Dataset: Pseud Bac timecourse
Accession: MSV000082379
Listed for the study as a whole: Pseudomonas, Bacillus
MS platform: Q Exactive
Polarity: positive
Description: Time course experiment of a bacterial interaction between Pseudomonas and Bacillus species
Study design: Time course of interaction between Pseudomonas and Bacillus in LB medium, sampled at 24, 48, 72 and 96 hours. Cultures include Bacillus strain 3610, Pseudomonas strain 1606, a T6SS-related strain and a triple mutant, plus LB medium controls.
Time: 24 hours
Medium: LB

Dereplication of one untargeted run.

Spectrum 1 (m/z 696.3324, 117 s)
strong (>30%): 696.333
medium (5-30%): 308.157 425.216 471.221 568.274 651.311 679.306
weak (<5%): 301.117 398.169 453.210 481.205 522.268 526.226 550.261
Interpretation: Likely formula C32H47N7O9 ([M+Na]+, ion C32H47N7NaO9+).
Candidates for C32H47N7O9 [M+Na]+, with the chance of each: CC(N)C(=O)NC(C(=O)N1CCCC1C(=O)NC(Cc1ccc(O)cc1)C(=O)N1CCCC1C(=O)NC(CCC(N)=O)C(=O)O)C(C)C 43% | CC(=O)NCCCCC(N)C(=O)N1CCCC1C(=O)NC(Cc1ccc(O)cc1)C(=O)N1CCCC1C(=O)NC(CCC(N)=O)C(=O)O (in silico) 5% | none of these 52%

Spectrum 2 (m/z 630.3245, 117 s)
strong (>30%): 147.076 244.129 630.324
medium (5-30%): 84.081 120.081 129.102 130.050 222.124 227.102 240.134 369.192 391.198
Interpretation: Fragment formulas: 391.198 C19H27N4O5+, 244.129 C10H18N3O4+, 227.102 C10H15N2O4+, 147.076 C5H11N2O3+, 130.050 C5H8NO3+, 129.102 C6H13N2O+. Likely formula C30H43N7O8 ([M+H]+, ion C30H44N7O8+).
Candidates for C30H43N7O8 [M+H]+, with the chance of each: NCCCCC(NC(=O)C1CCC(=O)N1)C(=O)NC(Cc1ccccc1)C(=O)N1CCCC1C(=O)NC(CCC(N)=O)C(=O)O (in silico) 23% | none of these 77%

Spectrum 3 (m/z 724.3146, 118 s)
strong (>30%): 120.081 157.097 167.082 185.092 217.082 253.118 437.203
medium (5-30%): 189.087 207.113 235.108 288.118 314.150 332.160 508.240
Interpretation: Likely formula C31H45N7O13 ([M+H]+, ion C31H46N7O13+).

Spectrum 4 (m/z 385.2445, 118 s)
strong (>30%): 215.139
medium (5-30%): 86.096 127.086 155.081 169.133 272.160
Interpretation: Fragments: 215.139 C10H19N2O3+, 155.081 C7H11N2O2+. Composition C18H33N4O5+; not identified further. Class: Polypeptides.

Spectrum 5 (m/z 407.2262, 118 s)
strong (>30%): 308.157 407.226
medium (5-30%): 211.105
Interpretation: Likely formula C18H32N4O5 ([M+Na]+, ion C18H32N4NaO5+).
Candidates for C18H32N4O5 [M+Na]+, with the chance of each: CCC(C)C(N)C(=O)NCC(=O)N1CCCC1C(=O)NC(C(=O)O)C(C)C (in silico) 12% | CC(C)CC(N)C(=O)NCC(=O)N1CCCC1C(=O)NC(C(=O)O)C(C)C (in silico) 12% | none of these 76%

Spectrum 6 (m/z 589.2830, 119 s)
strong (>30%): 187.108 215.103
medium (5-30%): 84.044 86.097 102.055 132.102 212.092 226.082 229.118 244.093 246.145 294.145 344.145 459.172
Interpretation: Likely formula C24H40N6O11 ([M+H]+, ion C24H41N6O11+).
Candidates for C24H40N6O11 [M+H]+, with the chance of each: CC(C)CC(NC(=O)C(CC(N)=O)NC(=O)C(CCC(=O)O)NC(=O)C(NC(=O)C(N)CC(=O)O)C(C)C)C(=O)O (in silico) 7% | CCC(C)C(NC(=O)C(CC(N)=O)NC(=O)C(CCC(=O)O)NC(=O)C(NC(=O)C(N)CC(=O)O)C(C)C)C(=O)O (in silico) 4% | none of these 89%

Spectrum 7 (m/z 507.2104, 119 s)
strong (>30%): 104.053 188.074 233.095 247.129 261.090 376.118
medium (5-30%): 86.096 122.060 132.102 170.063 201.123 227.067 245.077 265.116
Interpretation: Likely formula C20H34N4O9S ([M+H]+, ion C20H35N4O9S+).
Candidates for C20H34N4O9S [M+H]+, with the chance of each: CSCCC(N)C(=O)NC(CCC(=O)O)C(=O)NC(CC(=O)O)C(=O)NC(CC(C)C)C(=O)O (in silico) 7% | CCC(C)C(NC(=O)C(CC(=O)O)NC(=O)C(CCC(=O)O)NC(=O)C(N)CCSC)C(=O)O (in silico) 5% | none of these 88%

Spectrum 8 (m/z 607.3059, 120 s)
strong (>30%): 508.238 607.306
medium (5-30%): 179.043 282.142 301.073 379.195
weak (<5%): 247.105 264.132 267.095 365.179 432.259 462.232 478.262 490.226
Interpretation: Likely formula C26H44N6O9 ([M+Na]+, ion C26H44N6NaO9+).

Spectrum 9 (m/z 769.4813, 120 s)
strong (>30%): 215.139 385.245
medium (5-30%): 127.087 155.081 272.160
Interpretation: Peaks explained: 272.160 C12H22N3O4+, 215.139 C10H19N2O3+, 155.081 C7H11N2O2+, 127.087 C6H11N2O+. Composition C36H65N8O10+; not identified further.
Candidates for C18H32N4O5 [2M+H]+, with the chance of each: CC(C)CC(N)C(=O)NCC(=O)N1CCCC1C(=O)NC(C(=O)O)C(C)C (in silico) 11% | CCC(C)C(N)C(=O)NCC(=O)N1CCCC1C(=O)NC(C(=O)O)C(C)C (in silico) 9% | none of these 80%

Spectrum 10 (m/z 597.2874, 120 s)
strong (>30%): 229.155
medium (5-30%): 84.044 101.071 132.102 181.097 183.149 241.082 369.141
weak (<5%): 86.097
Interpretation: Fragments: 369.141 C15H21N4O7+, 229.155 C11H21N2O3+, 101.071 C4H9N2O+, 84.044 C4H6NO+. Likely formula C26H40N6O10 ([M+H]+, ion C26H41N6O10+).
Candidates for C26H40N6O10 [M+H]+, with the chance of each: CCC(C)C(NC(=O)C1CCCN1C(=O)C(CCC(N)=O)NC(=O)C(CCC(=O)O)NC(=O)C1CCC(=O)N1)C(=O)O (in silico) 11% | CC(C)CC(NC(=O)C1CCCN1C(=O)C(CCC(N)=O)NC(=O)C(CCC(=O)O)NC(=O)C1CCC(=O)N1)C(=O)O (in silico) 3% | none of these 86%

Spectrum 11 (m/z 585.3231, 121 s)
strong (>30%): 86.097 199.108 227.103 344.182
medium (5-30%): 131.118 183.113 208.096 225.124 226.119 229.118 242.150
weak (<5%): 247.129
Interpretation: Likely formula C26H44N6O9 ([M+H]+, ion C26H45N6O9+). Class: Carboxylic acids and derivatives.
Candidates for C26H44N6O9 [M+H]+, with the chance of each: CC(C)CC(N)C(=O)NC(CCC(N)=O)C(=O)N1CCCC1C(=O)NC(CCC(=O)O)C(=O)NC(C(=O)O)C(C)C (in silico) 11% | CCC(C)C(N)C(=O)NC(CCC(N)=O)C(=O)N1CCCC1C(=O)NC(CCC(=O)O)C(=O)NC(C(=O)O)C(C)C (in silico) 7% | none of these 82%

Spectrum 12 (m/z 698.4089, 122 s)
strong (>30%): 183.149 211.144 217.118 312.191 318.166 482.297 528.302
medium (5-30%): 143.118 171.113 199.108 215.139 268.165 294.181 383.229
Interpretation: Fragments: 312.191 C15H26N3O4+, 217.118 C9H17N2O4+, 211.144 C11H19N2O2+, 183.149 C10H19N2O+. Likely formula C32H55N7O10 ([M+H]+, ion C32H56N7O10+).

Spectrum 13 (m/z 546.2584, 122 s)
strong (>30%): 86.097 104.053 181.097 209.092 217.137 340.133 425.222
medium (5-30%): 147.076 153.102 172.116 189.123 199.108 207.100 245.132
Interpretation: Likely formula C23H39N5O8S ([M+H]+, ion C23H40N5O8S+).
Candidates for C23H39N5O8S [M+H]+, with the chance of each: CSCCC(NC(=O)C1CCCN1C(=O)C(N)CCC(=O)O)C(=O)NC(CC(C)C)C(=O)NCC(=O)O (in silico) 12% | CCC(C)C(NC(=O)C(CCSC)NC(=O)C1CCCN1C(=O)C(N)CCC(=O)O)C(=O)NCC(=O)O (in silico) 4% | none of these 84%

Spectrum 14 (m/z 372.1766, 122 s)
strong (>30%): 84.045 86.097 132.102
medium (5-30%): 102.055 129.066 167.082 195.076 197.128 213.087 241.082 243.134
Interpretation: Composition C16H26N3O7+; not identified further.
Candidates for C16H27N3O8 [M+H-H2O]+, with the chance of each: Glu-Glu-Leu, CC(C)CC(NC(=O)C(CCC(=O)O)NC(=O)C(N)CCC(=O)O)C(=O)O 10% | Glu-Glu-Ile, CCC(C)C(NC(=O)C(CCC(=O)O)NC(=O)C(N)CCC(=O)O)C(=O)O 4% | none of these 86%

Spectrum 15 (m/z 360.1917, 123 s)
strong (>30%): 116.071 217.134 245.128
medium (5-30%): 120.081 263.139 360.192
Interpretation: Composition C19H26N3O4+; not identified further.

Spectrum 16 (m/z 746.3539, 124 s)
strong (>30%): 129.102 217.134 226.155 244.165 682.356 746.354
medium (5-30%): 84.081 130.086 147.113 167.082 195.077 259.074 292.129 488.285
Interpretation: Likely formula C35H51N7O9S ([M+H]+, ion C35H52N7O9S+).
Candidates for C35H51N7O9S [M+H]+, with the chance of each: CS(=O)CCC(NC(=O)C1CCC(=O)N1)C(=O)N1CCCC1C(=O)NC(Cc1ccccc1)C(=O)N1CCCC1C(=O)NC(CCCCN)C(=O)O (in silico) 21% | none of these 79%

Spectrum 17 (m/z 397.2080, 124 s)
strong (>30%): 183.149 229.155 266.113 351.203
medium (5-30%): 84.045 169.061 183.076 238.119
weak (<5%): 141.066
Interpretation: Assigned ions: 351.203 C17H27N4O4+, 266.113 C12H16N3O4+, 229.155 C11H21N2O3+, 183.149 C10H19N2O+, 183.076 C8H11N2O3+, 169.061 C7H9N2O3+. Likely formula C18H28N4O6 ([M+H]+, ion C18H29N4O6+).
Candidates for C18H28N4O6 [M+H]+, with the chance of each: CCC(C)C(NC(=O)C1CCCN1C(=O)CNC(=O)C1CCC(=O)N1)C(=O)O (in silico) 18% | CC(C)CC(NC(=O)C1CCCN1C(=O)CNC(=O)C1CCC(=O)N1)C(=O)O (in silico) 5% | none of these 77%

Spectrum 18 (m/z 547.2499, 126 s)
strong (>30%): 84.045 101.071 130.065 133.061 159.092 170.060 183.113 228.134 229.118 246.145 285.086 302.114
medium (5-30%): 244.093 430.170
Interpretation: Fragment formulas: 228.134 C10H18N3O3+, 170.060 C11H8NO+, 159.092 C10H11N2+, 101.071 C4H9N2O+. Likely formula C25H34N6O8 ([M+H]+, ion C25H35N6O8+).
Candidates for C25H34N6O8 [M+H]+, with the chance of each: CC(C)C(NC(=O)C(CCC(N)=O)NC(=O)C(CC(=O)O)NC(=O)C(N)Cc1c[nH]c2ccccc12)C(=O)O (in silico) 22% | none of these 78%

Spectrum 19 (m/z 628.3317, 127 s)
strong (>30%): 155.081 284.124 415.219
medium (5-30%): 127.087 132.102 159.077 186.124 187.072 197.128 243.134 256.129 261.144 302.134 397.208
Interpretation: Likely formula C27H45N7O10 ([M+H]+, ion C27H46N7O10+).
Candidates for C27H45N7O10 [M+H]+, with the chance of each: CCC(C)C(NC(=O)C(CCC(=O)O)NC(=O)CNC(=O)C1CCCN1C(=O)C(NC(=O)C(N)CC(N)=O)C(C)C)C(=O)O (in silico) 8% | CC(C)CC(NC(=O)C(CCC(=O)O)NC(=O)CNC(=O)C1CCCN1C(=O)C(NC(=O)C(N)CC(N)=O)C(C)C)C(=O)O (in silico) 3% | none of these 89%

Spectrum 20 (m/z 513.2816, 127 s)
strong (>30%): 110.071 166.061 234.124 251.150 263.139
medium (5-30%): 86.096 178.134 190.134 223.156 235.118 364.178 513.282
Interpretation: Likely formula C26H36N6O5 ([M+H]+, ion C26H37N6O5+).
Candidates for C26H36N6O5 [M+H]+, with the chance of each: Angiotensin I/II (5-8), CCC(C)C(N)C(=O)NC(Cc1cnc[nH]1)C(=O)N1CCCC1C(=O)NC(Cc1ccccc1)C(=O)O 34% | CC(C)CC(N)C(=O)NC(Cc1cnc[nH]1)C(=O)N1CCCC1C(=O)NC(Cc1ccccc1)C(=O)O (in silico) 11% | none of these 55%

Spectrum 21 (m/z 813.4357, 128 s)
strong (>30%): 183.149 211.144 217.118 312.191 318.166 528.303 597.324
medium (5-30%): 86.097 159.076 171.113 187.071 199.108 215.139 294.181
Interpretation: Likely formula C36H60N8O13 ([M+H]+, ion C36H61N8O13+).

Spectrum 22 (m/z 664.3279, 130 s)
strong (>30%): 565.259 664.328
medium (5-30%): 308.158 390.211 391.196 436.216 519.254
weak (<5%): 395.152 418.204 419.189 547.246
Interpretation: Likely formula C28H47N7O10 ([M+Na]+, ion C28H47N7NaO10+).

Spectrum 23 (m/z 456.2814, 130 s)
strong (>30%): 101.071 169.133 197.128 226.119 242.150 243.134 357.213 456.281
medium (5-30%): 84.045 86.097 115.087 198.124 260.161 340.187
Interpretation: Fragment formulas: 357.213 C16H29N4O5+, 226.119 C10H16N3O3+, 197.128 C10H17N2O2+. Likely formula C21H37N5O6 ([M+H]+, ion C21H38N5O6+).
Candidates for C21H37N5O6 [M+H]+, with the chance of each: CC(C)CC(NC(=O)C(CCC(N)=O)NC(=O)C1CCCN1C(=O)C(N)C(C)C)C(=O)O (in silico) 15% | CCC(C)C(NC(=O)C(CCC(N)=O)NC(=O)C1CCCN1C(=O)C(N)C(C)C)C(=O)O (in silico) 5% | none of these 80%

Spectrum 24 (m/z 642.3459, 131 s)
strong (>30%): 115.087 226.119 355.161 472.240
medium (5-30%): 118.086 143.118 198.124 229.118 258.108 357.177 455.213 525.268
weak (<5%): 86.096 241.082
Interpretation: Likely formula C28H47N7O10 ([M+H]+, ion C28H48N7O10+).
Candidates for C28H47N7O10 [M+H]+, with the chance of each: CCC(C)C(NC(=O)CN)C(=O)N1CCCC1C(=O)NC(CCC(N)=O)C(=O)NC(CCC(=O)O)C(=O)NC(C(=O)O)C(C)C (in silico) 10% | none of these 90%

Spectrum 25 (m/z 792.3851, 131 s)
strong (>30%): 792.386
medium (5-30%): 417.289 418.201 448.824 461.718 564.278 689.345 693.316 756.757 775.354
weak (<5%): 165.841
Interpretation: Unassigned.

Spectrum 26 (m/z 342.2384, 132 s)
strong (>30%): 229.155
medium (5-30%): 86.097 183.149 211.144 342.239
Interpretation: Characteristic ions: 86.097 leucine/isoleucine immonium. diprotin A, C17H31N3O4, [M+H]+, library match (level 2). SMILES C1CCN(C(=O)C(N)C(C)CC)C1C(=O)NC(C(=O)O)C(C)CC A positional isomer or stereoisomer could give the same spectrum.

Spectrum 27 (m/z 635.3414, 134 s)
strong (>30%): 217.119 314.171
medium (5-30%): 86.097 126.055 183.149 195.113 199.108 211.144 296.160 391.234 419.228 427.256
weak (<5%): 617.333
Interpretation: Main product ions: 314.171 C14H24N3O5+, 296.160 C14H22N3O4+, 217.119 C9H17N2O4+, 86.097 C5H12N+. Likely formula C30H46N6O9 ([M+H]+, ion C30H47N6O9+). Class: Polypeptides.
Candidates for C30H46N6O9 [M+H]+, with the chance of each: CC(C)CC(NC(=O)C1CCCN1C(=O)C1CCC(=O)N1)C(=O)N1CCCC1C(=O)N1CCCC1C(=O)NC(C(=O)O)C(C)O (in silico) 13% | CCC(C)C(NC(=O)C1CCCN1C(=O)C1CCC(=O)N1)C(=O)N1CCCC1C(=O)N1CCCC1C(=O)NC(C(=O)O)C(C)O (in silico) 3% | none of these 84%

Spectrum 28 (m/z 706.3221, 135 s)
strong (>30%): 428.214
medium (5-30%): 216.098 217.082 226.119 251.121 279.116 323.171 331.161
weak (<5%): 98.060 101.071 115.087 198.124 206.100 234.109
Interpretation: Likely formula C32H47N7O9S ([M+H]+, ion C32H48N7O9S+).
Candidates for C32H47N7O9S [M+H]+, with the chance of each: CSCCC(N)C(=O)NC(Cc1ccccc1)C(=O)N1CCCC1C(=O)N1CCCC1C(=O)NC(CCC(N)=O)C(=O)NC(CO)C(=O)O (in silico) 19% | none of these 81%

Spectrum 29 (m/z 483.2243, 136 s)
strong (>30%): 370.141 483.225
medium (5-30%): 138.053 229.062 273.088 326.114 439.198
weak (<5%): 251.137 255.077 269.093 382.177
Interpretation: Assigned ions: 439.198 C18H32N4NaO5S+, 370.141 C14H25N3NaO5S+, 326.114 C12H21N3NaO4S+, 269.093 C10H18N2NaO3S+, 251.137 C11H20N2NaO3+, 138.053 C5H9NNaO2+. Likely formula C20H36N4O6S ([M+Na]+, ion C20H36N4NaO6S+). Class: Carboxylic acids and derivatives.
Candidates for C20H36N4O6S [M+Na]+, with the chance of each: CSCCC(NC(=O)C(N)C(C)O)C(=O)N1CCCC1C(=O)NC(CC(C)C)C(=O)O (in silico) 6% | CCC(C)C(NC(=O)C1CCCN1C(=O)C(CCSC)NC(=O)C(N)C(C)O)C(=O)O (in silico) 5% | none of these 89%

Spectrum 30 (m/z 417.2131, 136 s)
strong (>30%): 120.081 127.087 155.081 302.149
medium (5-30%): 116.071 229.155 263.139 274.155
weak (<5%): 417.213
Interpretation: Likely formula C21H28N4O5 ([M+H]+, ion C21H29N4O5+).
Candidates for C21H28N4O5 [M+H]+, with the chance of each: NCC(=O)N1CCCC1C(=O)NC(Cc1ccccc1)C(=O)N1CCCC1C(=O)O (in silico) 21% | none of these 79%

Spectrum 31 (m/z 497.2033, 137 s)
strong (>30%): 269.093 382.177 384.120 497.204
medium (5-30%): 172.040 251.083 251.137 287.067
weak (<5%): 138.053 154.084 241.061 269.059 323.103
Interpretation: Likely formula C20H34N4O7S ([M+Na]+, ion C20H34N4NaO7S+).
Candidates for C20H34N4O7S [M+Na]+, with the chance of each: CCC(C)C(NC(=O)C1CCCN1C(=O)C(CCSC)NC(=O)C(N)CC(=O)O)C(=O)O (in silico) 8% | CSCCC(NC(=O)C(N)CC(=O)O)C(=O)N1CCCC1C(=O)NC(CC(C)C)C(=O)O (in silico) 6% | none of these 86%

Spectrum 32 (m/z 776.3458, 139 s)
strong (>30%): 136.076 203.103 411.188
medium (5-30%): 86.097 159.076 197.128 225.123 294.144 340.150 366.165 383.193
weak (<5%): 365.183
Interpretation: Likely formula C35H49N7O13 ([M+H]+, ion C35H50N7O13+).

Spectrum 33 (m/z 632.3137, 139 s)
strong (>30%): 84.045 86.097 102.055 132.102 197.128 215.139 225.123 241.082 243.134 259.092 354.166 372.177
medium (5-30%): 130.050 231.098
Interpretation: Likely formula C27H45N5O12 ([M+H]+, ion C27H46N5O12+).
